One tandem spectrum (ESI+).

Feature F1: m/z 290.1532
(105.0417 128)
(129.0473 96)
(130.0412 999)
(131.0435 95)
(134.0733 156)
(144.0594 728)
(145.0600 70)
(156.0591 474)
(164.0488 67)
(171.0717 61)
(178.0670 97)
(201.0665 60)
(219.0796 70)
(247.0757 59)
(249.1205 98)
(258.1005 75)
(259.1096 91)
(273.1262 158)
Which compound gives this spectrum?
Formula C12H23N3O3S ([M+H]+), rings plus double bonds: 3. No structure assigned. RT = 205 s.
Annotated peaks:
  273.1262: C12H21N2O3S+
  219.0796: C8H15N2O3S+
  164.0488: C4H10N3O2S+
  156.0591: C6H10N3S+
  144.0594: C5H10N3S+
  134.0733: C9H10O+•
  130.0412: C9H6O+•
  129.0473: C5H9N2S+

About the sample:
Species named by the depositors: Several mushrooms species
Instrument: impact HD
This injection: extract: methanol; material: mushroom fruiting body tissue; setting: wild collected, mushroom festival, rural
Data set: Mount Pisgah Mushrooms 2019 Samples
Keywords: Mushrooms, Mount Pisgah
